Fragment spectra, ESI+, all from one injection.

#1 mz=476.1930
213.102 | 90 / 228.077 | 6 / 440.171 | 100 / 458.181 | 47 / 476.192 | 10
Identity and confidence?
Ion C25H26N5O5+, likely [M+H]+ of C25H25N5O5; structure open. Likely class: Diazanaphthalenes. Estimated probability 0.96. It comes off at 4.7 min.
Structure candidates for C25H25N5O5 [M+H]+, most likely first: CC1(C)NC2N(C1=O)c1ccccc1C2(O)CC1C(=O)NC(C)(O)c2nc3ccccc3c(=O)n21 (in silico): 0.19; something else: 0.81
Assigned peaks: 213.102 = C13H13N2O+; 228.077 = C12H10N3O2+; 440.171 = C25H22N5O3+ (loss of 2 H2O); 458.181 = C25H24N5O4+ (loss of H2O); 476.192 = C25H26N5O5+ precursor

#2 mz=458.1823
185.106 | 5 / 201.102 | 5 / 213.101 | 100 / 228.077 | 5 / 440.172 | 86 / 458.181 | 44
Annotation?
Ion formula C25H24N5O4+; adduct and structure open. Likely class: Diazanaphthalenes. Estimated probability 1.00. It comes off at 4.7 min.
Assigned peaks: 201.102 = C12H13N2O+; 213.101 = C13H13N2O+; 228.077 = C12H10N3O2+; 440.172 = C25H22N5O3+ (loss of H2O); 458.181 = C25H24N5O4+ precursor

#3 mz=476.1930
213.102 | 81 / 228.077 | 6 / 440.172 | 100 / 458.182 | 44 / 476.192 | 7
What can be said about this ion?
Ion C25H26N5O5+, likely [M+H]+ of C25H25N5O5; structure open. Likely class: Diazanaphthalenes. Estimated probability 0.96. It comes off at 4.7 min.
Structure candidates for C25H25N5O5 [M+H]+, most likely first: CC1(C)NC2N(C1=O)c1ccccc1C2(O)CC1C(=O)NC(C)(O)c2nc3ccccc3c(=O)n21 (in silico): 0.19; something else: 0.81
Assigned peaks: 213.102 = C13H13N2O+; 228.077 = C12H10N3O2+; 440.172 = C25H22N5O3+ (loss of 2 H2O); 458.182 = C25H24N5O4+ (loss of H2O); 476.192 = C25H26N5O5+ precursor

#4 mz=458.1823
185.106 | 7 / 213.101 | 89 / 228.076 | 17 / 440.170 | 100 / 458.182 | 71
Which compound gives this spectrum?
Ion formula C25H24N5O4+; adduct and structure open. Likely class: Diazanaphthalenes. Estimated probability 1.00. It comes off at 4.8 min.
Assigned peaks: 185.106 = C12H13N2+; 213.101 = C13H13N2O+; 228.076 = C12H10N3O2+; 440.170 = C25H22N5O3+ (loss of H2O); 458.182 = C25H24N5O4+ precursor

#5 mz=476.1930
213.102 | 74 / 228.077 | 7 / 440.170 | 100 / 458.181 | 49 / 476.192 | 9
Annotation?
Ion C25H26N5O5+, likely [M+H]+ of C25H25N5O5; structure open. Likely class: Diazanaphthalenes. Estimated probability 0.96. It comes off at 4.8 min.
Structure candidates for C25H25N5O5 [M+H]+, most likely first: CC1(C)NC2N(C1=O)c1ccccc1C2(O)CC1C(=O)NC(C)(O)c2nc3ccccc3c(=O)n21 (in silico): 0.19; something else: 0.81
Assigned peaks: 213.102 = C13H13N2O+; 228.077 = C12H10N3O2+; 440.170 = C25H22N5O3+ (loss of 2 H2O); 458.181 = C25H24N5O4+ (loss of H2O); 476.192 = C25H26N5O5+ precursor

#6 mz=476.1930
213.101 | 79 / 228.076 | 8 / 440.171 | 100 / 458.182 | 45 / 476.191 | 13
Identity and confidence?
Ion C25H26N5O5+, likely [M+H]+ of C25H25N5O5; structure open. Likely class: Diazanaphthalenes. Estimated probability 0.96. It comes off at 4.8 min.
Structure candidates for C25H25N5O5 [M+H]+, most likely first: CC1(C)NC2N(C1=O)c1ccccc1C2(O)CC1C(=O)NC(C)(O)c2nc3ccccc3c(=O)n21 (in silico): 0.19; something else: 0.81
Assigned peaks: 213.101 = C13H13N2O+; 228.076 = C12H10N3O2+; 440.171 = C25H22N5O3+ (loss of 2 H2O); 458.182 = C25H24N5O4+ (loss of H2O); 476.191 = C25H26N5O5+ precursor

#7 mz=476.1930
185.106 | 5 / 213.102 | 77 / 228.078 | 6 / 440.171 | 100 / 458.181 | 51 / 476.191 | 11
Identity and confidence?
Ion C25H26N5O5+, likely [M+H]+ of C25H25N5O5; structure open. Likely class: Diazanaphthalenes. Estimated probability 0.96. It comes off at 4.8 min.
Structure candidates for C25H25N5O5 [M+H]+, most likely first: CC1(C)NC2N(C1=O)c1ccccc1C2(O)CC1C(=O)NC(C)(O)c2nc3ccccc3c(=O)n21 (in silico): 0.19; something else: 0.81
Assigned peaks: 185.106 = C12H13N2+; 213.102 = C13H13N2O+; 440.171 = C25H22N5O3+ (loss of 2 H2O); 458.181 = C25H24N5O4+ (loss of H2O); 476.191 = C25H26N5O5+ precursor

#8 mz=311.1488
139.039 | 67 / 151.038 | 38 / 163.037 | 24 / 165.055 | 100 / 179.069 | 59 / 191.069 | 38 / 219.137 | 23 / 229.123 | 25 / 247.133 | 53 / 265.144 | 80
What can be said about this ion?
Ion C16H23O6+, likely [M+H]+ of C16H22O6; structure open. Estimated probability 0.92. It comes off at 4.9 min.
Assigned peaks: 139.039 = C7H7O3+; 151.038 = C8H7O3+; 165.055 = C9H9O3+; 179.069 = C10H11O3+; 191.069 = C11H11O3+; 219.137 = C14H19O2+ (loss of C2H4O4); 229.123 = C15H17O2+ (loss of CH6O4); 247.133 = C15H19O3+ (loss of CH2O2 + H2O); 265.144 = C15H21O4+ (loss of CH2O2)

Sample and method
Source: Penicillium atrosanguineum
Acquired on: 6545 Q-TOF LC/MS
Preparation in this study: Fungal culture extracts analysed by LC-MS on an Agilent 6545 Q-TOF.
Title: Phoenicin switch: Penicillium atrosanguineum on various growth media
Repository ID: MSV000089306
